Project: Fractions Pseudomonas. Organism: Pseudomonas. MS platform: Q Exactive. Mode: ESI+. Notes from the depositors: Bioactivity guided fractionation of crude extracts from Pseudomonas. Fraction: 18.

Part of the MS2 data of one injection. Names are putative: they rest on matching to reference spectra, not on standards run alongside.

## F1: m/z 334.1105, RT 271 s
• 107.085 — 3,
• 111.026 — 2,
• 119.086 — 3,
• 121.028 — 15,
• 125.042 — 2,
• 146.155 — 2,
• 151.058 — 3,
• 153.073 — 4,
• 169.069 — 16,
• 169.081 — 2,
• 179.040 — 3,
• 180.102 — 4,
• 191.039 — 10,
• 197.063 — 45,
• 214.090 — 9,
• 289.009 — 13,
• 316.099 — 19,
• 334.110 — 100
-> Likely formula C17H19NO4S ([M+H]+, ion C17H20NO4S+).
Peak formulas, by exact mass: 107.085 = C8H11+; 111.026 = C6H7S+; 119.086 = C9H11+; 121.028 = C7H5O2+; 125.042 = C7H9S+; 151.058 = C9H11S+; 153.073 = C9H13S+; 169.069 = C9H13OS+; 180.102 = C10H14NO2+; 191.039 = C10H9NOS+•; 197.063 = C10H13O2S+; 214.090 = C10H16NO2S+; 316.099 = C17H18NO3S+ (loss of H2O); 334.110 = precursor

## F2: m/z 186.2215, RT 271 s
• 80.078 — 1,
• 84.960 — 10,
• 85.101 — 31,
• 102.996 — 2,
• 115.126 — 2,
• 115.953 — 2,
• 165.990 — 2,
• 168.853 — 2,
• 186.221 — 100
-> Composition C12H28N+; not identified further.
Peak formulas, by exact mass: 85.101 = C6H13+; 186.221 = precursor

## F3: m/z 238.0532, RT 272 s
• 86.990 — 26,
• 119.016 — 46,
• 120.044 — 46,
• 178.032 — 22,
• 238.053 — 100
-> Likely formula C11H11NO3S ([M+H]+, ion C11H12NO3S+).
Chance of each structure for C11H11NO3S [M+H]+: COC(=O)C1CSC(c2ccccc2O)=N1 0.46; not listed 0.54
Peak formulas, by exact mass: 86.990 = C3H3OS+; 119.016 = C4H7O2S+; 120.044 = C7H6NO+; 178.032 = C9H8NOS+ (loss of C2H4O2); 238.053 = precursor

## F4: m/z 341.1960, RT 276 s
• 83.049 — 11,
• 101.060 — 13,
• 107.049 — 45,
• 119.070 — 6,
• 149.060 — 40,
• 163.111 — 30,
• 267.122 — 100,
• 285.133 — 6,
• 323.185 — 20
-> Composition C18H29O6+; not identified further.
Peak formulas, by exact mass: 83.049 = C5H7O+; 101.060 = C5H9O2+; 107.049 = C7H7O+; 119.070 = C5H11O3+; 149.060 = C9H9O2+; 163.111 = C11H15O+; 267.122 = C14H19O5+ (loss of C4H10O); 285.133 = C14H21O6+ (loss of C4H8); 323.185 = C18H27O5+ (loss of H2O)

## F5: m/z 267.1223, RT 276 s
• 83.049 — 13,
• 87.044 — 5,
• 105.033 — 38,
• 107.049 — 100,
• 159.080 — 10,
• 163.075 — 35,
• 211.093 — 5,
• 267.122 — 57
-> Composition C14H19O5+; not identified further.
Peak formulas, by exact mass: 83.049 = C5H7O+; 87.044 = C4H7O2+; 105.033 = C7H5O+; 107.049 = C7H7O+; 159.080 = C11H11O+; 163.075 = C10H11O2+; 267.122 = precursor

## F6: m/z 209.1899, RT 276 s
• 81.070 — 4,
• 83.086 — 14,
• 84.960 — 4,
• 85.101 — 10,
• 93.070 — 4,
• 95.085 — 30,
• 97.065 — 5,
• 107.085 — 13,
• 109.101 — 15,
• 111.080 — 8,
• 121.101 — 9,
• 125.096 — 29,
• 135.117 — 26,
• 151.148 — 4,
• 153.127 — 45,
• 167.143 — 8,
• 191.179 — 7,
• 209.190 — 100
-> Composition C14H25O+; not identified further.
Chance of each structure for C14H26O2 [M+H-H2O]+: 2,4,7,9-Tetramethyl-5-decyne-4,7-diol, CC(C)CC(C)(O)C#CC(C)(O)CC(C)C 0.30; not listed 0.70
Peak formulas, by exact mass: 81.070 = C6H9+; 83.086 = C6H11+; 85.101 = C6H13+; 93.070 = C7H9+; 95.085 = C7H11+; 97.065 = C6H9O+; 107.085 = C8H11+; 109.101 = C8H13+; 111.080 = C7H11O+ (loss of C7H14); 121.101 = C9H13+ (loss of C5H12O); 125.096 = C8H13O+ (loss of C6H12); 135.117 = C10H15+ (loss of C4H10O); 151.148 = C11H19+ (loss of C3H6O); 153.127 = C10H17O+ (loss of C4H8); 167.143 = C11H19O+ (loss of C3H6); 191.179 = C14H23+ (loss of H2O); 209.190 = precursor

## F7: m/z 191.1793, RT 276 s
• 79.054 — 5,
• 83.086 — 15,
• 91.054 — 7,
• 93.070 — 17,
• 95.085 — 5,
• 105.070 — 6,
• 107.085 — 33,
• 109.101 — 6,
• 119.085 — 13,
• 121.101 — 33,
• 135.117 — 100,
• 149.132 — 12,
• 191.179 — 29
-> Composition C14H23+; not identified further.
Peak formulas, by exact mass: 79.054 = C6H7+; 83.086 = C6H11+; 91.054 = C7H7+; 93.070 = C7H9+ (loss of C7H14); 95.085 = C7H11+ (loss of C7H12); 105.070 = C8H9+ (loss of C6H14); 107.085 = C8H11+ (loss of C6H12); 109.101 = C8H13+ (loss of C6H10); 119.085 = C9H11+ (loss of C5H12); 121.101 = C9H13+ (loss of C5H10); 135.117 = C10H15+ (loss of C4H8); 149.132 = C11H17+ (loss of C3H6); 191.179 = precursor

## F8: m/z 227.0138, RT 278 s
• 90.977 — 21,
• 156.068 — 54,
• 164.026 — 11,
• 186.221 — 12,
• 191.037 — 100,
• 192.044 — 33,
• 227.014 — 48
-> Likely formula C10H8Cl2N2 ([M+H]+, ion C10H9Cl2N2+).
Chance of each structure for C10H8Cl2N2 [M+H]+: aminopyrrolnitrin, Nc1c(Cl)cccc1-c1c[nH]cc1Cl 0.39; 2,7-dichloronaphthalene-1,8-diamine, Nc1c(Cl)ccc2ccc(Cl)c(N)c12 0.04; not listed 0.57
Peak formulas, by exact mass: 164.026 = C9H7ClN+ (loss of CH2ClN); 191.037 = C10H8ClN2+ (loss of HCl); 192.044 = C10H9ClN2+•; 227.014 = precursor

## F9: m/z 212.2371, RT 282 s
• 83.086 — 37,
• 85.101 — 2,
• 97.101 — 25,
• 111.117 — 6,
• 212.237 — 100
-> Composition C14H30N+; not identified further.
Peak formulas, by exact mass: 83.086 = C6H11+; 85.101 = C6H13+; 97.101 = C7H13+; 111.117 = C8H15+; 212.237 = precursor

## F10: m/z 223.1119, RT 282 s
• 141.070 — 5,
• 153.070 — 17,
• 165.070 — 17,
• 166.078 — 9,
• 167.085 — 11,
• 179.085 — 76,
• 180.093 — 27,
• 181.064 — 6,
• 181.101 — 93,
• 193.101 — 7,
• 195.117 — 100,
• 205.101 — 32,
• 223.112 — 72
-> Composition C16H15O+; not identified further.
Peak formulas, by exact mass: 141.070 = C11H9+ (loss of C5H6O); 153.070 = C12H9+ (loss of C4H6O); 165.070 = C13H9+ (loss of C3H6O); 167.085 = C13H11+ (loss of C3H4O); 179.085 = C14H11+ (loss of C2H4O); 180.093 = C14H12+•; 181.064 = C13H9O+ (loss of C3H6); 181.101 = C14H13+ (loss of C2H2O); 193.101 = C15H13+ (loss of CH2O); 195.117 = C15H15+ (loss of CO); 205.101 = C16H13+ (loss of H2O); 223.112 = precursor

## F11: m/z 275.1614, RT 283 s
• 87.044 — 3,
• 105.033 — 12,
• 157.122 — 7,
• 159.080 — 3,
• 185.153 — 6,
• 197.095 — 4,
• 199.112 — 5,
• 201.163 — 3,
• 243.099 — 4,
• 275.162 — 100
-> Composition C15H24NaO3+; not identified further. This ion alone may not settle the call.
Peak formulas, by exact mass: 87.044 = C4H7O2+; 105.033 = C7H5O+; 157.122 = C9H17O2+; 185.153 = C11H21O2+ (loss of C4H3NaO); 201.163 = C15H21+ (loss of H3NaO3); 275.162 = precursor

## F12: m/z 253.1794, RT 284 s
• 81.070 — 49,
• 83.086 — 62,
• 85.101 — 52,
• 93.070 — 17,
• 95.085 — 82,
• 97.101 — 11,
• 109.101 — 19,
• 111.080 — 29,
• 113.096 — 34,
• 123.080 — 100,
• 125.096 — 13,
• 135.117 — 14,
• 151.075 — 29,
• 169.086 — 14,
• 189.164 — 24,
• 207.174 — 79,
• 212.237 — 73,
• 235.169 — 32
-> Composition C15H25O3+; not identified further.
Peak formulas, by exact mass: 81.070 = C6H9+; 83.086 = C6H11+; 85.101 = C6H13+; 93.070 = C7H9+; 95.085 = C7H11+; 97.101 = C7H13+; 109.101 = C8H13+; 111.080 = C7H11O+; 113.096 = C7H13O+; 123.080 = C8H11O+; 125.096 = C8H13O+; 135.117 = C10H15+; 151.075 = C9H11O2+; 169.086 = C9H13O3+ (loss of C6H12); 189.164 = C14H21+ (loss of CH2O2 + H2O); 207.174 = C14H23O+ (loss of CH2O2); 235.169 = C15H23O2+ (loss of H2O)

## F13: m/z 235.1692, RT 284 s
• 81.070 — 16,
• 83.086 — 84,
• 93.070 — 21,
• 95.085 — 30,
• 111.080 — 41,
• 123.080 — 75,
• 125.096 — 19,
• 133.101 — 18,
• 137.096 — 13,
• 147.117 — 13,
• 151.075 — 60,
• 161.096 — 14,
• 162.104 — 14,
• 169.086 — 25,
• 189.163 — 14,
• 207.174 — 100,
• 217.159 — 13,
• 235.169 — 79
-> Composition C15H23O2+; not identified further.
Peak formulas, by exact mass: 81.070 = C6H9+; 83.086 = C6H11+; 93.070 = C7H9+; 95.085 = C7H11+; 111.080 = C7H11O+; 123.080 = C8H11O+; 125.096 = C8H13O+; 133.101 = C10H13+; 137.096 = C9H13O+ (loss of C6H10O); 147.117 = C11H15+ (loss of C4H8O2); 151.075 = C9H11O2+ (loss of C6H12); 161.096 = C11H13O+ (loss of C4H10O); 162.104 = C11H14O+•; 189.163 = C14H21+ (loss of CH2O2); 207.174 = C14H23O+ (loss of CO); 217.159 = C15H21O+ (loss of H2O); 235.169 = precursor

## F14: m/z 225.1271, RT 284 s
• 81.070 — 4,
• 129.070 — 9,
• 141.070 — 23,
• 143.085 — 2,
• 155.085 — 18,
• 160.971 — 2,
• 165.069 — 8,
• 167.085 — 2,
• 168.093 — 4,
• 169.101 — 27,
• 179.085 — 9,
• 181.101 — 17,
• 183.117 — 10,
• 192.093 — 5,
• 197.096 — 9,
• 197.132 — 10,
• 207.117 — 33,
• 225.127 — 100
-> Composition C16H17O+; not identified further.
Peak formulas, by exact mass: 81.070 = C6H9+; 129.070 = C10H9+ (loss of C6H8O); 141.070 = C11H9+ (loss of C5H8O); 143.085 = C11H11+ (loss of C5H6O); 155.085 = C12H11+ (loss of C4H6O); 165.069 = C13H9+ (loss of C3H8O); 167.085 = C13H11+ (loss of C3H6O); 168.093 = C13H12+•; 169.101 = C13H13+ (loss of C3H4O); 179.085 = C14H11+ (loss of C2H6O); 181.101 = C14H13+ (loss of C2H4O); 183.117 = C14H15+ (loss of C2H2O); 192.093 = C15H12+•; 197.096 = C14H13O+ (loss of C2H4); 197.132 = C15H17+ (loss of CO); 207.117 = C16H15+ (loss of H2O); 225.127 = precursor

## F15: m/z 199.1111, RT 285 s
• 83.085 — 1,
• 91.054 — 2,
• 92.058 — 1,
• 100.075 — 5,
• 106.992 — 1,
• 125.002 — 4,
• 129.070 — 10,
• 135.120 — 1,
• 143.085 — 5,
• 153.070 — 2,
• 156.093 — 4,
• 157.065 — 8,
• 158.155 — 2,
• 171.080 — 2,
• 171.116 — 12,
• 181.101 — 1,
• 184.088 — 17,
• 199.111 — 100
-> Composition C14H15O+; not identified further.
Peak formulas, by exact mass: 83.085 = C6H11+; 91.054 = C7H7+; 129.070 = C10H9+ (loss of C4H6O); 143.085 = C11H11+ (loss of C3H4O); 153.070 = C12H9+ (loss of C2H6O); 156.093 = C12H12+•; 157.065 = C11H9O+ (loss of C3H6); 171.080 = C12H11O+ (loss of C2H4); 171.116 = C13H15+ (loss of CO); 181.101 = C14H13+ (loss of H2O); 184.088 = C13H12O+•; 199.111 = precursor

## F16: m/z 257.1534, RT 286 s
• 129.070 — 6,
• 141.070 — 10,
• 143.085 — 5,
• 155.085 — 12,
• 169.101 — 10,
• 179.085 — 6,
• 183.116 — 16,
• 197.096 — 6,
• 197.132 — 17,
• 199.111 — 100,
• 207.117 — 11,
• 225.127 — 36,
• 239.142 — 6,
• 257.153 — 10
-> Composition C17H21O2+; not identified further.
Peak formulas, by exact mass: 129.070 = C10H9+; 141.070 = C11H9+; 143.085 = C11H11+; 155.085 = C12H11+; 169.101 = C13H13+ (loss of C4H8O2); 179.085 = C14H11+ (loss of C3H10O2); 183.116 = C14H15+ (loss of C3H6O2); 197.096 = C14H13O+ (loss of C3H8O); 197.132 = C15H17+ (loss of C2H4O2); 199.111 = C14H15O+ (loss of C3H6O); 207.117 = C16H15+ (loss of CH6O2); 225.127 = C16H17O+ (loss of CH4O); 239.142 = C17H19O+ (loss of H2O); 257.153 = precursor

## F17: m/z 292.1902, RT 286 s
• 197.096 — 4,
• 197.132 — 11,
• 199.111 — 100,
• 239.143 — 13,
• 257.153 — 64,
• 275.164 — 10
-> Composition C17H26NO3+; not identified further.
Peak formulas, by exact mass: 197.096 = C14H13O+ (loss of C3H13NO2); 197.132 = C15H17+ (loss of C2H9NO3); 199.111 = C14H15O+ (loss of C3H11NO2); 239.143 = C17H19O+ (loss of 2 H2O + NH3); 257.153 = C17H21O2+ (loss of H2O + NH3); 275.164 = C17H23O3+ (loss of NH3)

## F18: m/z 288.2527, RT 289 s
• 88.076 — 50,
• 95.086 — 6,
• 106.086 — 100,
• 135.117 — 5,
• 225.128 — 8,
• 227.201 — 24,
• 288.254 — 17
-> C16H33NO3, seen as [M+H]+. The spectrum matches Lauryl diethanolamide, CCCCCCCCCCCC(=O)N(CCO)CCO (MSI level 2). Chain isomers are possible.
Peak formulas, by exact mass: 88.076 = C4H10NO+; 95.086 = C7H11+; 106.086 = C4H12NO2+; 227.201 = C14H27O2+ (loss of C2H7NO); 288.254 = precursor

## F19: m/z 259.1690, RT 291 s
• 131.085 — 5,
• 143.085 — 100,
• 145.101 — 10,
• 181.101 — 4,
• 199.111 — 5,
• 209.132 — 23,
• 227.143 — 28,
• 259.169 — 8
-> Composition C17H23O2+; not identified further.
Peak formulas, by exact mass: 131.085 = C10H11+; 143.085 = C11H11+; 145.101 = C11H13+; 181.101 = C14H13+ (loss of C3H10O2); 199.111 = C14H15O+ (loss of C3H8O); 209.132 = C16H17+ (loss of CH6O2); 227.143 = C16H19O+ (loss of CH4O); 259.169 = precursor

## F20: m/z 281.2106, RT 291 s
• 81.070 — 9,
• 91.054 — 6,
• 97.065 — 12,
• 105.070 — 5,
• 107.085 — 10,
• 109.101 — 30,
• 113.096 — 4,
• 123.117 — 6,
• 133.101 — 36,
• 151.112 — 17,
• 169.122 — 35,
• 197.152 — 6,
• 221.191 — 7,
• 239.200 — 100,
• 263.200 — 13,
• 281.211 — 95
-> Composition C17H29O3+; not identified further.
Peak formulas, by exact mass: 81.070 = C6H9+; 91.054 = C7H7+; 97.065 = C6H9O+; 105.070 = C8H9+; 107.085 = C8H11+; 109.101 = C8H13+; 113.096 = C7H13O+; 123.117 = C9H15+; 133.101 = C10H13+; 151.112 = C10H15O+; 169.122 = C10H17O2+; 197.152 = C12H21O2+ (loss of C5H8O); 239.200 = C15H27O2+ (loss of C2H2O); 263.200 = C17H27O2+ (loss of H2O); 281.211 = precursor
